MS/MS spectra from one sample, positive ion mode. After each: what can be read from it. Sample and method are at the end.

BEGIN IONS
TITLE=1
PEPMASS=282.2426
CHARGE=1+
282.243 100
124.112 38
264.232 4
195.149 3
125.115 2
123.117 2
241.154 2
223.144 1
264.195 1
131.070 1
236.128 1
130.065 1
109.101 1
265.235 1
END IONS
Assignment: The ion is C17H32NO2+. Estimated probability 0.99. Retention time: 2.9 min.
Fragment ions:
123.117 C9H15+
124.112 C8H14N+
264.232 C17H30NO+
282.243 C17H32NO2+ (precursor)

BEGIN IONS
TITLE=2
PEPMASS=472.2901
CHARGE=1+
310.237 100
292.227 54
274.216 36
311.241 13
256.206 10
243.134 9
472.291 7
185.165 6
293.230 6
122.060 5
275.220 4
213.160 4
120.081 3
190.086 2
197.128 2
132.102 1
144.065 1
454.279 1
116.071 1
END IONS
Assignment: Likely formula C24H41NO8 ([M+H]+, ion C24H42NO8+). Estimated probability 0.98. Retention time: 2.9 min.
Fragment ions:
122.060 C7H8NO+
256.206 C18H26N+
274.216 C18H28NO+
292.227 C18H30NO2+
310.237 C18H32NO3+
472.291 C24H42NO8+ (precursor)

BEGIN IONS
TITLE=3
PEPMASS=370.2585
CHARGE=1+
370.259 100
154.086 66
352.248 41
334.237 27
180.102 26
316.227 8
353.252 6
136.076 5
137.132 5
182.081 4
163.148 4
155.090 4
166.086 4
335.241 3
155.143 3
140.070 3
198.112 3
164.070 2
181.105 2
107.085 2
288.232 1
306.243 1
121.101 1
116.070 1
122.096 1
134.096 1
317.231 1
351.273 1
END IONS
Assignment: Likely formula C20H35NO5 ([M+H]+, ion C20H36NO5+). Estimated probability 0.85. Retention time: 2.9 min.
Fragment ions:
136.076 C8H10NO+
137.132 C10H17+
140.070 C7H10NO2+
154.086 C8H12NO2+
155.143 C10H19O+
163.148 C12H19+
166.086 C9H12NO2+
180.102 C10H14NO2+
182.081 C9H12NO3+
316.227 C20H30NO2+
334.237 C20H32NO3+
352.248 C20H34NO4+
370.259 C20H36NO5+ (precursor)

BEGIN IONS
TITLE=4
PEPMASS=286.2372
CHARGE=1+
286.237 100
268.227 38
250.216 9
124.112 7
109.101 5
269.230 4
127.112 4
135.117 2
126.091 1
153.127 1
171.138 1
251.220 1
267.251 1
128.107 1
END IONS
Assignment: Likely formula C16H31NO3 ([M+H]+, ion C16H32NO3+). Estimated probability 0.77. Retention time: 2.9 min.
Fragment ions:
109.101 C8H13+
124.112 C8H14N+
127.112 C8H15O+
135.117 C10H15+
250.216 C16H28NO+
268.227 C16H30NO2+
286.237 C16H32NO3+ (precursor)

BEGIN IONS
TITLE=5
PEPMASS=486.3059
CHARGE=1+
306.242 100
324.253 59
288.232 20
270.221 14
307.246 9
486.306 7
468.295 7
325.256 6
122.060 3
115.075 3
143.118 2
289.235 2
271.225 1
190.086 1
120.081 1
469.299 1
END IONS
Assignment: Likely formula C25H43NO8 ([M+H]+, ion C25H44NO8+). Estimated probability 0.98. Retention time: 3.0 min.
Fragment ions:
288.232 C19H30NO+
306.242 C19H32NO2+
324.253 C19H34NO3+
468.295 C25H42NO7+
486.306 C25H44NO8+ (precursor)

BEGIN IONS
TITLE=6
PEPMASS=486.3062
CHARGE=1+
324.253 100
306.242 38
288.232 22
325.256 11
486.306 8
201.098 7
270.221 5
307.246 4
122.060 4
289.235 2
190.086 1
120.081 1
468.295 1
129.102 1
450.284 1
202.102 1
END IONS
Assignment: Likely formula C25H43NO8 ([M+H]+, ion C25H44NO8+). Estimated probability 0.98. Retention time: 3.1 min.
Fragment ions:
288.232 C19H30NO+
306.242 C19H32NO2+
324.253 C19H34NO3+
486.306 C25H44NO8+ (precursor)

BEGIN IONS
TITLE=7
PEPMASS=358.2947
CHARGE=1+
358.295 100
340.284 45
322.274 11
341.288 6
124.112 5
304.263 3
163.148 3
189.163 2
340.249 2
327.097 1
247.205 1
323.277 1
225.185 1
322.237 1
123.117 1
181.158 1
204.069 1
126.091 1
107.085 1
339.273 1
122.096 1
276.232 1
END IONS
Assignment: The ion is C20H40NO4+. Estimated probability 1.00. Retention time: 3.1 min.
Fragment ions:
124.112 C8H14N+
163.148 C12H19+
304.263 C20H34NO+
322.274 C20H36NO2+
340.284 C20H38NO3+
358.295 C20H40NO4+ (precursor)

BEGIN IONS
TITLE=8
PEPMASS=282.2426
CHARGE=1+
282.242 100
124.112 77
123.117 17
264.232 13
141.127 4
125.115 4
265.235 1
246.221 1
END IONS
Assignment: The ion is C17H32NO2+. Estimated probability 0.99. Retention time: 3.1 min.
Fragment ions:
123.117 C9H15+
124.112 C8H14N+
141.127 C9H17O+
264.232 C17H30NO+
282.242 C17H32NO2+ (precursor)

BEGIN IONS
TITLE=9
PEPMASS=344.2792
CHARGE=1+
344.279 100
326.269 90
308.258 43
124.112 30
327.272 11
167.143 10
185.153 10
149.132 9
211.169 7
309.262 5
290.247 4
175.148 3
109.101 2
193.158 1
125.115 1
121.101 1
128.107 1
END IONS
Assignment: The ion is C19H38NO4+. Estimated probability 1.00. Retention time: 3.1 min.
Fragment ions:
124.112 C8H14N+
149.132 C11H17+
167.143 C11H19O+
185.153 C11H21O2+
211.169 C13H23O2+
290.247 C19H32NO+
308.258 C19H34NO2+
326.269 C19H36NO3+
344.279 C19H38NO4+ (precursor)

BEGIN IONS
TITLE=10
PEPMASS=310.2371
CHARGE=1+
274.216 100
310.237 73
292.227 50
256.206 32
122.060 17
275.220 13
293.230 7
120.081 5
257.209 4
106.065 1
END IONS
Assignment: Likely formula C18H31NO3 ([M+H]+, ion C18H32NO3+). Estimated probability 0.93. Retention time: 3.1 min.
Fragment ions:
120.081 C8H10N+
122.060 C7H8NO+
256.206 C18H26N+
274.216 C18H28NO+
292.227 C18H30NO2+
310.237 C18H32NO3+ (precursor)

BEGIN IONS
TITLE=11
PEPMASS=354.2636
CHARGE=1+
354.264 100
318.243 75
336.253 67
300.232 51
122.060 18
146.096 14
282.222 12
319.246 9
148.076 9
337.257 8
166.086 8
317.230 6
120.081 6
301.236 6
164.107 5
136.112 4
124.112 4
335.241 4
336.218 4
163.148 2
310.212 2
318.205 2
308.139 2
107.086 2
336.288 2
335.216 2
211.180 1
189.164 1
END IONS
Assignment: Likely formula C20H35NO4 ([M+H]+, ion C20H36NO4+). Estimated probability 0.89. Retention time: 3.1 min.
Fragment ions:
120.081 C8H10N+
122.060 C7H8NO+
124.112 C8H14N+
136.112 C9H14N+
146.096 C10H12N+
148.076 C9H10NO+
164.107 C10H14NO+
166.086 C9H12NO2+
282.222 C20H28N+
300.232 C20H30NO+
318.243 C20H32NO2+
336.253 C20H34NO3+
354.264 C20H36NO4+ (precursor)

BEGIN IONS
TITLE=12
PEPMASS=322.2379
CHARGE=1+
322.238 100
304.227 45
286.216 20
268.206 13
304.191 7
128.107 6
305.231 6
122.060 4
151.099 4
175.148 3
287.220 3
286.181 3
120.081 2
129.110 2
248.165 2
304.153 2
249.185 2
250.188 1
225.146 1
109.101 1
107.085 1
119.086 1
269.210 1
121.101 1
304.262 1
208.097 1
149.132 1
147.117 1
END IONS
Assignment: Likely formula C19H31NO3 ([M+H]+, ion C19H32NO3+). Class: Steroids and steroid derivatives. Estimated probability 0.79. Retention time: 3.1 min.
Fragment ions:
120.081 C8H10N+
122.060 C7H8NO+
128.107 C7H14NO+
175.148 C13H19+
248.165 C15H22NO2+
268.206 C19H26N+
286.216 C19H28NO+
304.227 C19H30NO2+
322.238 C19H32NO3+ (precursor)

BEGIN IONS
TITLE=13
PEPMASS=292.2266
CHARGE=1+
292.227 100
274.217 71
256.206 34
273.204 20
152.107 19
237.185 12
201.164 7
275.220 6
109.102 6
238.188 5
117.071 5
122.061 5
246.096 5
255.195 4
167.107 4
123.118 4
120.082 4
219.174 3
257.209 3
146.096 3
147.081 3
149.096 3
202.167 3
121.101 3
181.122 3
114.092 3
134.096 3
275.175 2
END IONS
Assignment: The ion is C18H30NO2+. Estimated probability 0.99. Retention time: 3.1 min.
Fragment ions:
109.102 C8H13+
117.071 C9H9+
120.082 C8H10N+
122.061 C7H8NO+
123.118 C9H15+
146.096 C10H12N+
147.081 C10H11O+
149.096 C10H13O+
152.107 C9H14NO+
167.107 C10H15O2+
201.164 C15H21+
219.174 C15H23O+
237.185 C15H25O2+
256.206 C18H26N+
274.217 C18H28NO+
292.227 C18H30NO2+ (precursor)

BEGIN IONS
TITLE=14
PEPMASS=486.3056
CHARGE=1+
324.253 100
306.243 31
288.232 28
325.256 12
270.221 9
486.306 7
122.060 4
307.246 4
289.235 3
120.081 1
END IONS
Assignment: Likely formula C25H43NO8 ([M+H]+, ion C25H44NO8+). Estimated probability 0.98. Retention time: 3.1 min.
Fragment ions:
122.060 C7H8NO+
288.232 C19H30NO+
306.243 C19H32NO2+
324.253 C19H34NO3+
486.306 C25H44NO8+ (precursor)

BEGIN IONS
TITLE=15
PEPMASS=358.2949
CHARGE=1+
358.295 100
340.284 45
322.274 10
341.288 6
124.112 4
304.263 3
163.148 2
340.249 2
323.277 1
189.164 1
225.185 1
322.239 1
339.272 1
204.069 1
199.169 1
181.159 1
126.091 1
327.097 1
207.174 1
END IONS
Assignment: The ion is C20H40NO4+. Estimated probability 1.00. Retention time: 3.1 min.
Fragment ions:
124.112 C8H14N+
163.148 C12H19+
304.263 C20H34NO+
322.274 C20H36NO2+
340.284 C20H38NO3+
358.295 C20H40NO4+ (precursor)

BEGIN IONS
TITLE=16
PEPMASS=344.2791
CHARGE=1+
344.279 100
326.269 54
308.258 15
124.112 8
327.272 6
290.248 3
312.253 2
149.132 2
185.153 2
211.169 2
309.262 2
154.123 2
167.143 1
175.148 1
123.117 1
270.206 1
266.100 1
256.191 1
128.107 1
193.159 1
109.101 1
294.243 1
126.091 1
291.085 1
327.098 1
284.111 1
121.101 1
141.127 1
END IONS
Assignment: The ion is C19H38NO4+. Estimated probability 1.00. Retention time: 3.2 min.
Fragment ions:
124.112 C8H14N+
290.248 C19H32NO+
308.258 C19H34NO2+
312.253 C18H34NO3+
326.269 C19H36NO3+
344.279 C19H38NO4+ (precursor)

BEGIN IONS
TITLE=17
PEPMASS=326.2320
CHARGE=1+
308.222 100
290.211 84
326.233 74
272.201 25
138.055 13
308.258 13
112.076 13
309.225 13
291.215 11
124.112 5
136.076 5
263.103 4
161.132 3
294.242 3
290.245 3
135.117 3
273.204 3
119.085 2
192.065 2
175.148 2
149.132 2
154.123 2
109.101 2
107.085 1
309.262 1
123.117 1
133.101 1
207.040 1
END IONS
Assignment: Likely formula C18H31NO4 ([M+H]+, ion C18H32NO4+). Estimated probability 0.94. Retention time: 3.2 min.
Fragment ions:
112.076 C6H10NO+
124.112 C8H14N+
136.076 C8H10NO+
138.055 C7H8NO2+
272.201 C18H26NO+
290.211 C18H28NO2+
308.222 C18H30NO3+
326.233 C18H32NO4+ (precursor)

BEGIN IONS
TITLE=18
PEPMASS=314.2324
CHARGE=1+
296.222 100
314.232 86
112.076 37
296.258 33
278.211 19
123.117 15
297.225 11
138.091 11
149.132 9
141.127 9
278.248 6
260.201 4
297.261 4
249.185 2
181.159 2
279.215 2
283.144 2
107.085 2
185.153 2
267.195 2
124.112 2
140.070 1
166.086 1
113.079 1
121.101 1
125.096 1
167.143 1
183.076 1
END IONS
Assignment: The ion is C17H32NO4+. Estimated probability 0.99. Retention time: 3.2 min.
Fragment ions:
112.076 C6H10NO+
123.117 C9H15+
138.091 C8H12NO+
141.127 C9H17O+
149.132 C11H17+
278.211 C17H28NO2+
296.222 C17H30NO3+
314.232 C17H32NO4+ (precursor)

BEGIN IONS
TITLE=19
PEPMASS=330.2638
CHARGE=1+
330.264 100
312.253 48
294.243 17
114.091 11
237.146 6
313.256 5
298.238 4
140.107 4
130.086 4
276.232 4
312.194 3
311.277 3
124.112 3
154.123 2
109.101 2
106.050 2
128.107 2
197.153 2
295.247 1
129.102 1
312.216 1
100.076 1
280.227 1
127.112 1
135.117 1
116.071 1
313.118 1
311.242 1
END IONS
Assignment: Likely formula C18H35NO4 ([M+H]+, ion C18H36NO4+). Estimated probability 0.92. Retention time: 3.2 min.
Fragment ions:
109.101 C8H13+
114.091 C6H12NO+
124.112 C8H14N+
130.086 C6H12NO2+
140.107 C8H14NO+
154.123 C9H16NO+
276.232 C18H30NO+
294.243 C18H32NO2+
298.238 C17H32NO3+
312.253 C18H34NO3+
330.264 C18H36NO4+ (precursor)

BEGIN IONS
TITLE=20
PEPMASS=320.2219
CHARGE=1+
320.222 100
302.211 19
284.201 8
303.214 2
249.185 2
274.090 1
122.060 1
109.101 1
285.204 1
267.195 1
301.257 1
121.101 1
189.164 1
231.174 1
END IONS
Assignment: Likely formula C19H29NO3 ([M+H]+, ion C19H30NO3+). Estimated probability 0.79. Retention time: 3.2 min.
Fragment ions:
109.101 C8H13+
122.060 C7H8NO+
249.185 C16H25O2+
267.195 C16H27O3+
284.201 C19H26NO+
302.211 C19H28NO2+
320.222 C19H30NO3+ (precursor)
Possible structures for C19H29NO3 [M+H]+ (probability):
CC12CCC3C(CC(O)C4=CC(O)CCC43C)C1CCC(=O)N2 (0.05)
CC12CCC3C(CCC4CC(O)CCC43C)C1CC(=NO)C2=O (0.05)
CC1(O)C=C2NC(=O)CCC2(C)C2CCC3(C)CC(O)CC3C21 (0.03)
something else (0.87)

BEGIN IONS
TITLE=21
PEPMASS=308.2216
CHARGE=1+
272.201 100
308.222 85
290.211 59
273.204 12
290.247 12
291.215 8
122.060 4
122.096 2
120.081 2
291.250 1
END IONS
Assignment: The ion is C18H30NO3+. Estimated probability 1.00. Retention time: 3.2 min.
Fragment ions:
272.201 C18H26NO+
290.211 C18H28NO2+
308.222 C18H30NO3+ (precursor)

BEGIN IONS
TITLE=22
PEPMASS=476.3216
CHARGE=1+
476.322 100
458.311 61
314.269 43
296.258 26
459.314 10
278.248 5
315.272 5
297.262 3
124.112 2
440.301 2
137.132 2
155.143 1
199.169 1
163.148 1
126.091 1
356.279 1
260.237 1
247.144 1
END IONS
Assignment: Likely formula C24H45NO8 ([M+H]+, ion C24H46NO8+). Estimated probability 0.95. Retention time: 3.2 min.
Fragment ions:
278.248 C18H32NO+
296.258 C18H34NO2+
314.269 C18H36NO3+
458.311 C24H44NO7+
476.322 C24H46NO8+ (precursor)

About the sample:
Source: Streptomyces sp.
Acquired on: Q Exactive
Study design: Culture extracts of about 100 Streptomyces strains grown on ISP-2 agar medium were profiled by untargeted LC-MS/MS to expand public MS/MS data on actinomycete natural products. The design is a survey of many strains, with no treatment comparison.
This injection: time: 14 days; extract: methanol; method: C18 reversed phase, positive mode DDA, Q Exactive; material: culture extract; medium: ISP-2 agar
Project: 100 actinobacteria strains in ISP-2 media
